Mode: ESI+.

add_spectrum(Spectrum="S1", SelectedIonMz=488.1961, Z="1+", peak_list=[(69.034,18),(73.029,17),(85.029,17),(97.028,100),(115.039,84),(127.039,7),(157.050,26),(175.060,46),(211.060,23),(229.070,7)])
Ion C18H34NO14+, likely [M+NH4]+ of C18H30O14; structure open. Class: Organooxygen compounds. Estimated probability 0.99. RT = 33 s.
Peak formulas, by exact mass: m/z 229.070 C10H13O6+; m/z 211.060 C10H11O5+; m/z 175.060 C7H11O5+; m/z 157.050 C7H9O4+; m/z 127.039 C6H7O3+; m/z 115.039 C5H7O3+; m/z 97.028 C5H5O2+; m/z 85.029 C4H5O2+; m/z 73.029 C3H5O2+; m/z 69.034 C4H5O+

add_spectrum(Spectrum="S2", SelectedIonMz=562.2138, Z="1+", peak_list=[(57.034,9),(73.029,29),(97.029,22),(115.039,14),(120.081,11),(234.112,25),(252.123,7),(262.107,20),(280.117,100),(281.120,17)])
Tentative composition C24H36NO14+. Estimated probability 0.74. RT = 35 s.
Peak formulas, by exact mass: m/z 280.117 C14H18NO5+; m/z 262.107 C14H16NO4+; m/z 252.123 C13H18NO4+; m/z 234.112 C13H16NO3+; m/z 120.081 C8H10N+; m/z 115.039 C5H7O3+; m/z 97.029 C5H5O2+; m/z 73.029 C3H5O2+; m/z 57.034 C3H5O+

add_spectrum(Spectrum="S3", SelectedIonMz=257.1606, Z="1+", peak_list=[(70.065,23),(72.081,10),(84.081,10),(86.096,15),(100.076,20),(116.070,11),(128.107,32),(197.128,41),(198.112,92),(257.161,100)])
Ion C11H21N4O3+, likely [M+H]+ of C11H20N4O3; structure open. Class: Carboxylic acids and derivatives. Estimated probability 0.94. RT = 37 s.
Ranked candidates for C11H20N4O3 [M+H]+: 15% N=C(N)NCCCCC(=O)N1CCCC1C(=O)O (in silico); 85% other
Peak formulas, by exact mass: m/z 257.161 C11H21N4O3+ precursor; m/z 198.112 C10H16NO3+; m/z 197.128 C10H17N2O2+; m/z 128.107 C7H14NO+; m/z 116.070 C5H10NO2+; m/z 100.076 C5H10NO+; m/z 86.096 C5H12N+; m/z 84.081 C5H10N+; m/z 72.081 C4H10N+; m/z 70.065 C4H8N+

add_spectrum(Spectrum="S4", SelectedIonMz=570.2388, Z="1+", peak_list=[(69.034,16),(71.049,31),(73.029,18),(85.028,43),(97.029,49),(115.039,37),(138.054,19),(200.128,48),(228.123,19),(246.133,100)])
The ion is C23H40NO15+. Estimated probability 0.98. RT = 41 s.
Peak formulas, by exact mass: m/z 246.133 C11H20NO5+; m/z 228.123 C11H18NO4+; m/z 200.128 C10H18NO3+; m/z 138.054 C7H8NO2+; m/z 115.039 C5H7O3+; m/z 97.029 C5H5O2+; m/z 85.028 C4H5O2+; m/z 73.029 C3H5O2+; m/z 71.049 C4H7O+; m/z 69.034 C4H5O+

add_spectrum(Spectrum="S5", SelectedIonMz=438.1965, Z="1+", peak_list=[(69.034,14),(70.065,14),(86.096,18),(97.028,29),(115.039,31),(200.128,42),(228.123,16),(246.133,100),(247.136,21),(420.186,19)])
Formula only (level 4): ion C18H32NO11+; adduct uncertain. RT = 43 s.
Peak formulas, by exact mass: m/z 420.186 C18H30NO10+; m/z 246.133 C11H20NO5+; m/z 228.123 C11H18NO4+; m/z 200.128 C10H18NO3+; m/z 115.039 C5H7O3+; m/z 97.028 C5H5O2+; m/z 86.096 C5H12N+; m/z 70.065 C4H8N+; m/z 69.034 C4H5O+

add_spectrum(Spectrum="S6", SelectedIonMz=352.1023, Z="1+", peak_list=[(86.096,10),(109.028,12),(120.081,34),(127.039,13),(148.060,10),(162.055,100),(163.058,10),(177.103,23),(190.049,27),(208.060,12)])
The ion is C16H18NO8+. Estimated probability 0.99. RT = 59 s.
Peak formulas, by exact mass: m/z 208.060 C10H10NO4+; m/z 190.049 C10H8NO3+; m/z 162.055 C9H8NO2+; m/z 148.060 C5H10NO4+; m/z 127.039 C6H7O3+; m/z 120.081 C8H10N+; m/z 109.028 C6H5O2+; m/z 86.096 C5H12N+

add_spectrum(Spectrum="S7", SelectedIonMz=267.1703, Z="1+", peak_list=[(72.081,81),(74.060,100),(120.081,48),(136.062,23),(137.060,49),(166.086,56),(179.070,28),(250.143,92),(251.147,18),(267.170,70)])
Ion C14H23N2O3+, likely [M+H]+ of C14H22N2O3; structure open. Estimated probability 0.97. RT = 66 s.
Ranked candidates for C14H22N2O3 [M+H]+: 51% COc1cc(CCC(=O)NCCCCN)ccc1O; 4% COc1ccc(CCC(=O)NCCCCN)cc1O (in silico); 45% other
Peak formulas, by exact mass: m/z 267.170 C14H23N2O3+ precursor; m/z 250.143 C14H20NO3+; m/z 179.070 C10H11O3+; m/z 166.086 C9H12NO2+; m/z 137.060 C8H9O2+; m/z 120.081 C8H10N+; m/z 74.060 C3H8NO+; m/z 72.081 C4H10N+

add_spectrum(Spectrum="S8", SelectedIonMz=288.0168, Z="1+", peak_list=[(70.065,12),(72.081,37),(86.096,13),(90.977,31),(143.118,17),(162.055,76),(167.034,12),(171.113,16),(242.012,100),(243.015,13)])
Ion C10H10NO7S+, likely [M+H]+ of C10H9NO7S; structure open. Estimated probability 0.93. RT = 69 s.
Ranked candidates for C10H9NO7S [M+H]+: 11% O=C(O)CC1C(=O)Nc2ccc(OS(=O)(=O)O)cc21 (in silico); 89% other
Peak formulas, by exact mass: m/z 242.012 C9H8NO5S+; m/z 167.034 C8H7O4+; m/z 162.055 C9H8NO2+

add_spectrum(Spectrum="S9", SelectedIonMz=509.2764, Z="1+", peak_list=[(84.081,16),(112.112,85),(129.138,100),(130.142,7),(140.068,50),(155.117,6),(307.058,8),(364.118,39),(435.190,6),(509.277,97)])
Ion C28H37N4O5+, likely [M+H]+ of C28H36N4O5; structure open. Estimated probability 0.94. RT = 72 s.
Peak formulas, by exact mass: m/z 509.277 C28H37N4O5+ precursor; m/z 435.190 C25H27N2O5+; m/z 364.118 C21H18NO5+; m/z 155.117 C8H15N2O+; m/z 129.138 C7H17N2+; m/z 112.112 C7H14N+; m/z 84.081 C5H10N+

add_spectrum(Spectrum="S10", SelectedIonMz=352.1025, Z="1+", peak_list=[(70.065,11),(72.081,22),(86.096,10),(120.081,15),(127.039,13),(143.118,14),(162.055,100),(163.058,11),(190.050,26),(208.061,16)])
The ion is C16H18NO8+. Estimated probability 0.99. RT = 79 s.
Peak formulas, by exact mass: m/z 208.061 C10H10NO4+; m/z 190.050 C10H8NO3+; m/z 162.055 C9H8NO2+; m/z 127.039 C6H7O3+; m/z 120.081 C8H10N+; m/z 86.096 C5H12N+; m/z 72.081 C4H10N+; m/z 70.065 C4H8N+

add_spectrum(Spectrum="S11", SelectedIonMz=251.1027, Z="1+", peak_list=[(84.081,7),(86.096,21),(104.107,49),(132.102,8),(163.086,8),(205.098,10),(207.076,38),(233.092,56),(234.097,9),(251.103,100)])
Ion C12H15N2O4+, likely [M+H]+ of C12H14N2O4; structure open. Estimated probability 0.74. RT = 93 s.
Peak formulas, by exact mass: m/z 251.103 C12H15N2O4+ precursor; m/z 233.092 C12H13N2O3+; m/z 207.076 C10H11N2O3+; m/z 205.098 C11H13N2O2+; m/z 163.086 C9H11N2O+; m/z 84.081 C5H10N+

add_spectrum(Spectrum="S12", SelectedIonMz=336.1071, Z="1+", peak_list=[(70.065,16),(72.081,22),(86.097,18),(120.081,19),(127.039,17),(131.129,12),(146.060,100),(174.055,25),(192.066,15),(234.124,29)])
The ion is C16H18NO7+. Estimated probability 1.00. RT = 100 s.
Ranked candidates for C16H19NO8 [M+H-H2O]+: 8% 2-oxindole-3-acetyl-glucose, O=C(CC1C(=O)Nc2ccccc21)OC1OC(CO)C(O)C(O)C1O; 5% O=C(CC1C(=O)Nc2ccccc21)OCC1OC(O)C(O)C(O)C1O (in silico); 87% other
Peak formulas, by exact mass: m/z 192.066 C10H10NO3+; m/z 174.055 C10H8NO2+; m/z 146.060 C9H8NO+; m/z 127.039 C6H7O3+; m/z 120.081 C8H10N+; m/z 86.097 C5H12N+; m/z 72.081 C4H10N+; m/z 70.065 C4H8N+

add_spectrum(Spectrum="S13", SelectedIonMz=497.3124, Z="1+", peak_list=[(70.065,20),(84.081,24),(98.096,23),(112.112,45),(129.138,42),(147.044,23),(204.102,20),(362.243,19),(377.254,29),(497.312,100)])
Ion C28H41N4O4+, likely [M+H]+ of C28H40N4O4; structure open. Estimated probability 0.92. RT = 104 s.
Ranked candidates for C28H40N4O4 [M+H]+: 20% O=C1CC(c2ccc(O)cc2)NCCCNCCCCN(C(=O)CCc2ccc(O)cc2)CCCN1 (in silico); 80% other
Peak formulas, by exact mass: m/z 497.312 C28H41N4O4+ precursor; m/z 377.254 C20H33N4O3+; m/z 362.243 C20H32N3O3+; m/z 204.102 C12H14NO2+; m/z 147.044 C9H7O2+; m/z 129.138 C7H17N2+; m/z 112.112 C7H14N+; m/z 98.096 C6H12N+; m/z 84.081 C5H10N+; m/z 70.065 C4H8N+

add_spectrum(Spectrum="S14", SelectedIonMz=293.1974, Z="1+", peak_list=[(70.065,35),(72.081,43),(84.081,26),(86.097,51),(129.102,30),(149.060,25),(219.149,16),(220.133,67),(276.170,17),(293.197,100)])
Best formula C15H24N4O2 as [M+H]+; not identified further. RT = 104 s.
Peak formulas, by exact mass: m/z 293.197 C15H25N4O2+ precursor; m/z 276.170 C15H22N3O2+; m/z 220.133 C13H18NO2+; m/z 219.149 C13H19N2O+; m/z 149.060 C9H9O2+; m/z 129.102 C6H13N2O+; m/z 86.097 C5H12N+; m/z 84.081 C5H10N+; m/z 72.081 C4H10N+; m/z 70.065 C4H8N+

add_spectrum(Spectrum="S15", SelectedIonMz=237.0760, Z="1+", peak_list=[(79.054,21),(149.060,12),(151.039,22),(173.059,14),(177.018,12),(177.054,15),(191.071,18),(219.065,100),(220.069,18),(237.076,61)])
The ion is C12H13O5+. Estimated probability 1.00. RT = 110 s.
Peak formulas, by exact mass: m/z 237.076 C12H13O5+ precursor; m/z 219.065 C12H11O4+; m/z 191.071 C11H11O3+; m/z 177.054 C10H9O3+; m/z 177.018 C9H5O4+; m/z 173.059 C11H9O2+; m/z 151.039 C8H7O3+; m/z 149.060 C9H9O2+; m/z 79.054 C6H7+

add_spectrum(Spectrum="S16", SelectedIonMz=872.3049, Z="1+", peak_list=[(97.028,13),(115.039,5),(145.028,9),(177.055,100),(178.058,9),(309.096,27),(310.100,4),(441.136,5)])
Ion C35H54NO24+, likely [M+NH4]+ of C35H50O24; structure open. Estimated probability 0.90. RT = 113 s.
Peak formulas, by exact mass: m/z 309.096 C15H17O7+; m/z 177.055 C10H9O3+; m/z 145.028 C9H5O2+; m/z 115.039 C5H7O3+; m/z 97.028 C5H5O2+

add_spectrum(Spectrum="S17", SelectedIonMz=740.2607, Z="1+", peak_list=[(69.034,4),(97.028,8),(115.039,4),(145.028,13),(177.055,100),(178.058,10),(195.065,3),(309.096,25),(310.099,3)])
Ion C30H46NO20+, likely [M+NH4]+ of C30H42O20; structure open. Class: Cinnamic acids and derivatives. Estimated probability 1.00. RT = 116 s.
Ranked candidates for C30H42O20 [M+NH4]+: 9% COc1cc(C=CC(=O)OCC2OC(OC3C(O)COC(OC4COC(OC5COC(O)C(O)C5O)C(O)C4O)C3O)C(O)C2O)ccc1O; 7% COc1cc(C=CC(=O)OCC2OC(OC3C(O)COC(OC4COC(O)C(O)C4O)C3O)C(OC3OCC(O)C(O)C3O)C2O)ccc1O; 4% COc1cc(C=CC(=O)OCC2OC(OC3C(OC4OCC(O)C(O)C4O)COC(OC(CO)C(O)C(O)C=O)C3O)C(O)C2O)ccc1O; 80% other
Peak formulas, by exact mass: m/z 309.096 C15H17O7+; m/z 177.055 C10H9O3+; m/z 145.028 C9H5O2+; m/z 97.028 C5H5O2+; m/z 69.034 C4H5O+

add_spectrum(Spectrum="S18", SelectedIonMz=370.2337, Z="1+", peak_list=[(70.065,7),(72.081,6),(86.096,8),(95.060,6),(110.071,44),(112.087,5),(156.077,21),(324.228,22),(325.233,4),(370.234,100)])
Tentative composition C18H32N3O5+. Class: Carboxylic acids and derivatives. Estimated probability 0.84. RT = 125 s.
Peak formulas, by exact mass: m/z 370.234 C18H32N3O5+ precursor; m/z 324.228 C17H30N3O3+; m/z 156.077 C6H10N3O2+; m/z 112.087 C5H10N3+; m/z 110.071 C5H8N3+; m/z 95.060 C5H7N2+; m/z 86.096 C5H12N+; m/z 72.081 C4H10N+; m/z 70.065 C4H8N+

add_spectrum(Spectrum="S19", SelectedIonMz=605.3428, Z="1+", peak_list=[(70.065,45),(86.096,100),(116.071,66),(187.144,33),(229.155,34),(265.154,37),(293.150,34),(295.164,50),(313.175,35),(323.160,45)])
Ion C27H49N4O11+, likely [M+H]+ of C27H48N4O11; structure open. Class: Carboxylic acids and derivatives. Estimated probability 0.92. RT = 139 s.
Peak formulas, by exact mass: m/z 323.160 C16H23N2O5+; m/z 313.175 C15H25N2O5+; m/z 295.164 C15H23N2O4+; m/z 293.150 C15H21N2O4+; m/z 265.154 C14H21N2O3+; m/z 229.155 C11H21N2O3+; m/z 187.144 C9H19N2O2+; m/z 116.071 C5H10NO2+; m/z 86.096 C5H12N+; m/z 70.065 C4H8N+

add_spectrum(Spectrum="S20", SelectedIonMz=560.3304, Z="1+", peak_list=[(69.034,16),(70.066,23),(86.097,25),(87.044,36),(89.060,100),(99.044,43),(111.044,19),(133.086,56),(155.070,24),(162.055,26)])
The ion is C24H50NO13+. Estimated probability 0.99. RT = 140 s.
Peak formulas, by exact mass: m/z 162.055 C9H8NO2+; m/z 155.070 C8H11O3+; m/z 133.086 C6H13O3+; m/z 111.044 C6H7O2+; m/z 99.044 C5H7O2+; m/z 89.060 C4H9O2+; m/z 87.044 C4H7O2+; m/z 69.034 C4H5O+

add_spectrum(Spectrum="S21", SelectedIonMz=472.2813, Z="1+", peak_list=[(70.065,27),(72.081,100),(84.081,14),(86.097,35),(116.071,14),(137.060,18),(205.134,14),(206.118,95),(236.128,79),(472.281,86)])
Ion C26H38N3O5+, likely [M+H]+ of C26H37N3O5; structure open. Class: Phenols. Estimated probability 0.93. RT = 141 s.
Ranked candidates for C26H37N3O5 [M+H]+: 12% COc1cc(CCC(=O)NCCCN(CCCCN)C(=O)CCc2ccc(O)cc2)ccc1O (in silico); 5% COc1cc(CCC(=O)N(CCCCN)CCCNC(=O)CCc2ccc(O)cc2)ccc1O (in silico); 83% other
Peak formulas, by exact mass: m/z 472.281 C26H38N3O5+ precursor; m/z 236.128 C13H18NO3+; m/z 206.118 C12H16NO2+; m/z 205.134 C12H17N2O+; m/z 137.060 C8H9O2+; m/z 116.071 C5H10NO2+; m/z 86.097 C5H12N+; m/z 84.081 C5H10N+; m/z 72.081 C4H10N+; m/z 70.065 C4H8N+

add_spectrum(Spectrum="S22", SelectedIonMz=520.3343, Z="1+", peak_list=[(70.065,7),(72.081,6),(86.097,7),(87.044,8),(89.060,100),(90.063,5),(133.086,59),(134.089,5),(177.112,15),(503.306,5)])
The ion is C22H50NO12+. Class: Organooxygen compounds. Estimated probability 0.98. RT = 142 s.
Peak formulas, by exact mass: m/z 503.306 C22H47O12+; m/z 177.112 C8H17O4+; m/z 133.086 C6H13O3+; m/z 89.060 C4H9O2+; m/z 87.044 C4H7O2+

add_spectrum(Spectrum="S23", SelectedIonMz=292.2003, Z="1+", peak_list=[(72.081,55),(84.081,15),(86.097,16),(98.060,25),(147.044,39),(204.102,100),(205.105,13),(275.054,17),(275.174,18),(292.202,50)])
Ion C16H26N3O2+, likely [M+H]+ of C16H25N3O2; structure open. Estimated probability 0.90. RT = 149 s.
Ranked candidates for C16H25N3O2 [M+H]+: 12% NCCCCNCCCNC(=O)C=Cc1ccc(O)cc1 (in silico); 5% p-Coumaroyl spermidine, NCCCNCCCCNC(=O)C=Cc1ccc(O)cc1; 5% NCCCCNCCCNC(=O)C=Cc1cccc(O)c1 (in silico); 5% NCCCNCCCCNC(=O)C=Cc1cccc(O)c1; 73% other
Peak formulas, by exact mass: m/z 292.202 C16H26N3O2+ precursor; m/z 204.102 C12H14NO2+; m/z 147.044 C9H7O2+; m/z 98.060 C5H8NO+; m/z 86.097 C5H12N+; m/z 84.081 C5H10N+; m/z 72.081 C4H10N+

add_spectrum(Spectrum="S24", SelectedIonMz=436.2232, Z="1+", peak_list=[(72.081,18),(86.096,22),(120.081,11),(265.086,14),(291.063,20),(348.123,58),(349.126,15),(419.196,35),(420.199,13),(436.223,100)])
Ion C25H30N3O4+, likely [M+H]+ of C25H29N3O4; structure open. Estimated probability 0.89. RT = 152 s.
Ranked candidates for C25H29N3O4 [M+H]+: 22% Cadabicine, O=C1C=Cc2ccc(O)c(c2)Oc2ccc(cc2)C=CC(=O)NCCCNCCCCN1; 6% O=C1C=Cc2ccc(cc2)Oc2cc(ccc2O)C=CC(=O)NCCCNCCCCN1 (in silico); 72% other
Peak formulas, by exact mass: m/z 436.223 C25H30N3O4+ precursor; m/z 419.196 C25H27N2O4+; m/z 348.123 C21H18NO4+; m/z 291.063 C16H9N3O3+•; m/z 265.086 C17H13O3+; m/z 120.081 C8H10N+; m/z 86.096 C5H12N+; m/z 72.081 C4H10N+

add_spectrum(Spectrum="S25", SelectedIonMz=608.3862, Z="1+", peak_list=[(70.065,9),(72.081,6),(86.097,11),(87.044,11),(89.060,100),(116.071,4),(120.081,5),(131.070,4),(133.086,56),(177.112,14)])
The ion is C26H58NO14+. Class: Organooxygen compounds. Estimated probability 0.99. RT = 152 s.
Peak formulas, by exact mass: m/z 177.112 C8H17O4+; m/z 133.086 C6H13O3+; m/z 131.070 C6H11O3+; m/z 89.060 C4H9O2+; m/z 87.044 C4H7O2+

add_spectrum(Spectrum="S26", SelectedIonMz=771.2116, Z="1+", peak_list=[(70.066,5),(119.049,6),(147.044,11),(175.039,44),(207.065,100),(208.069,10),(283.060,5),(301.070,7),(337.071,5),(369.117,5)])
The ion is C37H39O18+. Class: Flavonoids. Estimated probability 0.99. RT = 155 s.
Peak formulas, by exact mass: m/z 369.117 C17H21O9+; m/z 337.071 C19H13O6+; m/z 301.070 C16H13O6+; m/z 283.060 C16H11O5+; m/z 207.065 C11H11O4+; m/z 175.039 C10H7O3+; m/z 147.044 C9H7O2+; m/z 119.049 C8H7O+

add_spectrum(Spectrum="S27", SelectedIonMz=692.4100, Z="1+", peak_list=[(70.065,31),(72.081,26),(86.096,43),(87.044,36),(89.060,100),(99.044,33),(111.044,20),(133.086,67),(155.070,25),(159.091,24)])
The ion is C30H62NO16+. Estimated probability 0.95. RT = 156 s.
Peak formulas, by exact mass: m/z 155.070 C8H11O3+; m/z 133.086 C6H13O3+; m/z 111.044 C6H7O2+; m/z 99.044 C5H7O2+; m/z 89.060 C4H9O2+; m/z 87.044 C4H7O2+

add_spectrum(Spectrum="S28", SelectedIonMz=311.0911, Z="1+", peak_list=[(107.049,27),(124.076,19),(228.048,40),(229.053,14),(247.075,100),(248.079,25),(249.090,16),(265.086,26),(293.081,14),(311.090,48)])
The ion is C18H15O5+. Estimated probability 0.99. RT = 160 s.
Peak formulas, by exact mass: m/z 311.090 C18H15O5+ precursor; m/z 293.081 C18H13O4+; m/z 265.086 C17H13O3+; m/z 249.090 C17H13O2+; m/z 247.075 C17H11O2+; m/z 107.049 C7H7O+

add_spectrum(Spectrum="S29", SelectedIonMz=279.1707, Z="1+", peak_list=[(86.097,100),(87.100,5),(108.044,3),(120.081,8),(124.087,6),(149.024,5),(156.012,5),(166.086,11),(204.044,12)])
Ion C15H23N2O3+, likely [M+H]+ of C15H22N2O3; structure open. Class: Carboxylic acids and derivatives. Estimated probability 0.99. RT = 161 s.
Ranked candidates for C15H22N2O3 [M+H]+: 16% H-Ile-Phe, CCC(C)C(N)C(=O)NC(Cc1ccccc1)C(=O)O; 12% H-Leu-Phe-OH, CC(C)CC(N)C(=O)NC(Cc1ccccc1)C(=O)O; 72% other
Peak formulas, by exact mass: m/z 166.086 C9H12NO2+; m/z 149.024 C8H5O3+; m/z 120.081 C8H10N+; m/z 86.097 C5H12N+

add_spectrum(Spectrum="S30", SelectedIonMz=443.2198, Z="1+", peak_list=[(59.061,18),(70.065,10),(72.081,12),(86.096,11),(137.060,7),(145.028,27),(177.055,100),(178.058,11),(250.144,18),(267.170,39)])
The ion is C24H31N2O6+. Class: Cinnamic acids and derivatives. Estimated probability 0.95. RT = 176 s.
Peak formulas, by exact mass: m/z 267.170 C14H23N2O3+; m/z 250.144 C14H20NO3+; m/z 177.055 C10H9O3+; m/z 145.028 C9H5O2+; m/z 137.060 C8H9O2+; m/z 86.096 C5H12N+; m/z 72.081 C4H10N+; m/z 70.065 C4H8N+; m/z 59.061 C2H7N2+

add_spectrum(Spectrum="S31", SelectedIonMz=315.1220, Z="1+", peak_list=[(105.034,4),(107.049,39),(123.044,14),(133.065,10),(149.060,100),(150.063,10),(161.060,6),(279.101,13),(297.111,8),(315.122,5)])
The ion is C18H19O5+. Class: Furanoid lignans. Estimated probability 1.00. RT = 180 s.
Peak formulas, by exact mass: m/z 315.122 C18H19O5+ precursor; m/z 297.111 C18H17O4+; m/z 279.101 C18H15O3+; m/z 161.060 C10H9O2+; m/z 149.060 C9H9O2+; m/z 133.065 C9H9O+; m/z 123.044 C7H7O2+; m/z 107.049 C7H7O+

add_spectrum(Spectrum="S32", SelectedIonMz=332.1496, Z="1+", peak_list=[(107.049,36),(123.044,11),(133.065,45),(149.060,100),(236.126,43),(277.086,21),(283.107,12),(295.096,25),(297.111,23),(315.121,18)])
Ion C18H22NO5+, likely [M+NH4]+ of C18H18O5; structure open. Class: Furanoid lignans. Estimated probability 0.99. RT = 182 s.
Peak formulas, by exact mass: m/z 315.121 C18H19O5+; m/z 297.111 C18H17O4+; m/z 149.060 C9H9O2+; m/z 133.065 C9H9O+; m/z 123.044 C7H7O2+; m/z 107.049 C7H7O+

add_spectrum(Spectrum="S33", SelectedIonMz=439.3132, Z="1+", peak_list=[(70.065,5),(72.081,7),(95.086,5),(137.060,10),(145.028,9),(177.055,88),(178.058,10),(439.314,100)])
The ion is C22H44N2NaO5+. This ion alone may not settle the call. Estimated probability 0.94. RT = 196 s.
Peak formulas, by exact mass: m/z 439.314 C22H44N2NaO5+ precursor; m/z 177.055 C10H9O3+; m/z 145.028 C9H5O2+; m/z 137.060 C8H9O2+; m/z 95.086 C7H11+; m/z 72.081 C4H10N+; m/z 70.065 C4H8N+

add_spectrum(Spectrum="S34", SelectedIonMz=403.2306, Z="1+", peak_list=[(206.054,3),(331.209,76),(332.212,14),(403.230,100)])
Ion C18H36NaO8+, likely [M+Na]+ of C18H36O8; structure open. Estimated probability 0.95. RT = 199 s.
Ranked candidates for C18H36O8 [M+Na]+: 30% CCC(C)COCCOCCOCCOCCOCCOCCC(=O)O; 30% CCCCCOCCOCCOCCOCCOCCOCCC(=O)O; 40% other
Peak formulas, by exact mass: m/z 403.230 C18H36NaO8+ precursor; m/z 331.209 C15H32NaO6+

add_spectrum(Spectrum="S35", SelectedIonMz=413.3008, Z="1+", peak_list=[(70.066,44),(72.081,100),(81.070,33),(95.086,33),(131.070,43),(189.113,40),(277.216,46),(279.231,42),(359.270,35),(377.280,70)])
Tentative composition C22H41N2O5+. This ion alone may not settle the call. Estimated probability 0.60. RT = 202 s.
Peak formulas, by exact mass: m/z 377.280 C22H37N2O3+; m/z 359.270 C22H35N2O2+; m/z 279.231 C18H31O2+; m/z 277.216 C18H29O2+; m/z 189.113 C9H17O4+; m/z 131.070 C6H11O3+; m/z 95.086 C7H11+; m/z 81.070 C6H9+; m/z 72.081 C4H10N+; m/z 70.066 C4H8N+

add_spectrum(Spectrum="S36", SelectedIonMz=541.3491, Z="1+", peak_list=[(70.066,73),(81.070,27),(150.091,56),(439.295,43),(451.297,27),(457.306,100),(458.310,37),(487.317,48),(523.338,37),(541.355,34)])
Tentative composition C28H49N2O8+. Estimated probability 0.59. RT = 229 s.
Peak formulas, by exact mass: m/z 523.338 C28H47N2O7+; m/z 487.317 C28H43N2O5+; m/z 457.306 C27H41N2O4+; m/z 451.297 C28H39N2O3+; m/z 439.295 C27H39N2O3+; m/z 150.091 C9H12NO+; m/z 81.070 C6H9+; m/z 70.066 C4H8N+

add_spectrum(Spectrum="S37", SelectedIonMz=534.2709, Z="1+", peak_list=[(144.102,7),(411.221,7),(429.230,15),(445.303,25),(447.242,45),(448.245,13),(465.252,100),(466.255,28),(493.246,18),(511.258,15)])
No confident match or formula. RT = 246 s

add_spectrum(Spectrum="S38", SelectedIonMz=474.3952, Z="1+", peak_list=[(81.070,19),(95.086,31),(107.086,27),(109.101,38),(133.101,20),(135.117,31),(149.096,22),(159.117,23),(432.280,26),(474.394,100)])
Ion C30H52NO3+, likely [M+NH4]+ of C30H48O3; structure open. Class: Prenol lipids. Estimated probability 0.88. RT = 247 s.
Peak formulas, by exact mass: m/z 474.394 C30H52NO3+ precursor; m/z 159.117 C12H15+; m/z 149.096 C10H13O+; m/z 135.117 C10H15+; m/z 133.101 C10H13+; m/z 109.101 C8H13+; m/z 107.086 C8H11+; m/z 95.086 C7H11+; m/z 81.070 C6H9+

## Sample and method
Source: Mus musculus
MS platform: Q Exactive
Material: feces
Method: C18 UHPLC, Q Exactive, positive mode
Strain: C57BL/6N
Dataset: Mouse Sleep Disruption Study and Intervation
Tags: Sleep Disruption
Accession: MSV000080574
